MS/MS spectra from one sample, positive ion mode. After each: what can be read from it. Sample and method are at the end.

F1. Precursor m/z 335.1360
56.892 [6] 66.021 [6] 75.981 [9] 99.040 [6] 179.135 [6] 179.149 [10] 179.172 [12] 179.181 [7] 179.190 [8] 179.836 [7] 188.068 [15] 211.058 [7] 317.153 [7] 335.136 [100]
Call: No annotation. Retention 8.1 min.

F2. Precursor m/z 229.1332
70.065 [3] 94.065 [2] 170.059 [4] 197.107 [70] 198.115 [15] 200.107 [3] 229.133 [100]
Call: Ion formula C14H17N2O+; adduct and structure open. Retention 8.1 min.
Peak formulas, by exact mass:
- m/z 229.133 precursor
- m/z 200.107 C13H14NO+ (loss of CH3N)
- m/z 198.115 C13H14N2+•
- m/z 197.107 C13H13N2+ (loss of CH4O)
- m/z 170.059 C11H8NO+ (loss of C3H9N)

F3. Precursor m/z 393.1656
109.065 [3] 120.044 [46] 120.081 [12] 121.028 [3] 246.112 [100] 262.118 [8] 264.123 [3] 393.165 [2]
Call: Unassigned. Retention 8.1 min.

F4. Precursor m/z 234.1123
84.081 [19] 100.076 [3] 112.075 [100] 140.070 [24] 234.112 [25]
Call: Ion C13H16NO3+, likely [M+H]+ of C13H15NO3; structure open. Retention 8.1 min.
Chance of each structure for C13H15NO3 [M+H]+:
- 0.50 1-[2-(4-hydroxyphenyl)-2-oxoethyl]piperidin-2-one, O=C(CN1CCCCC1=O)c1ccc(O)cc1
- 0.16 1-[2-(2-hydroxyphenyl)-2-oxoethyl]piperidin-2-one, O=C(CN1CCCCC1=O)c1ccccc1O
- 0.34 not listed
Peak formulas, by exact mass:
- m/z 234.112 precursor
- m/z 140.070 C7H10NO2+ (loss of C6H6O)
- m/z 112.075 C6H10NO+
- m/z 84.081 C5H10N+

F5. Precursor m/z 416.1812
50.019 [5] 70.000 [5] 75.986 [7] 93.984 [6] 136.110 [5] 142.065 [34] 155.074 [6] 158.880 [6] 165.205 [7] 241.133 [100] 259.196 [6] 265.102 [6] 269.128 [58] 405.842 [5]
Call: Unknown. Retention 8.2 min.

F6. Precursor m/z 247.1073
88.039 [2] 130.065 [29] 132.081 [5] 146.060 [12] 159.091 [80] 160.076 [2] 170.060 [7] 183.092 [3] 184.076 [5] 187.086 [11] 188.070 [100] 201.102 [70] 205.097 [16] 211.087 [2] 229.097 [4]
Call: C13H14N2O3, seen as [M+H]+. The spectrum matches N-Acetyltryptophan, CC(=O)NC(Cc1c[nH]c2ccccc12)C(=O)O (MSI level 2). Retention 8.2 min.
Peak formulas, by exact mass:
- m/z 229.097 C13H13N2O2+ (loss of H2O)
- m/z 205.097 C11H13N2O2+ (loss of C2H2O)
- m/z 201.102 C12H13N2O+ (loss of CH2O2)
- m/z 188.070 C11H10NO2+ (*C(Cc1c[nH]c2ccccc12)C(=O)O)
- m/z 187.086 C11H11N2O+ (loss of C2H4O2)
- m/z 184.076 C12H10NO+ (loss of CH5NO2)
- m/z 183.092 C12H11N2+ (loss of CH2O2 + H2O)
- m/z 170.060 C11H8NO+ (loss of C2H7NO2)
- m/z 160.076 C10H10NO+ (loss of C3H5NO2)
- m/z 159.091 C10H11N2+ tryptophan immonium
- m/z 146.060 C9H8NO+
- m/z 132.081 C9H10N+ (*Cc1c[nH]c2ccccc12)
- m/z 130.065 C9H8N+ indolylmethyl (quinolinium)
- m/z 88.039 C3H6NO2+

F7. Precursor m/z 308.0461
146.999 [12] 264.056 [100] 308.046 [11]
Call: No confident match or formula. Retention 8.2 min.

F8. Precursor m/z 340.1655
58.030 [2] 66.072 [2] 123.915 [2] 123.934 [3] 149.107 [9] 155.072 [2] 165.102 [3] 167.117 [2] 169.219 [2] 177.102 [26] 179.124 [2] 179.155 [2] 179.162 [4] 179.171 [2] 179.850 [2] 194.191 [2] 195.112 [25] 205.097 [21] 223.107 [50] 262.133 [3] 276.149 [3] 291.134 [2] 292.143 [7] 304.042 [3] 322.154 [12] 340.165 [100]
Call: Ion C19H22N3O3+, likely [M+H]+ of C19H21N3O3; structure open. Retention 8.3 min.
Peak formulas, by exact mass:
- m/z 340.165 precursor
- m/z 322.154 C19H20N3O2+ (loss of H2O)
- m/z 292.143 C18H18N3O+ (loss of CH4O2)
- m/z 276.149 C18H18N3+ (loss of CH2O2 + H2O)
- m/z 262.133 C17H16N3+ (loss of C2H6O3)
- m/z 223.107 C11H15N2O3+
- m/z 205.097 C11H13N2O2+
- m/z 195.112 C10H15N2O2+
- m/z 177.102 C10H13N2O+
- m/z 167.117 C9H15N2O+
- m/z 165.102 C9H13N2O+
- m/z 149.107 C9H13N2+

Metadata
Run type: pooled QC
Method: positive ionization, MS/MS, C18 HPLC-HRMS
Title: Comparative metabolomics with Metaboseek reveals functions of peroxisomal alpha-oxidation in C. elegans
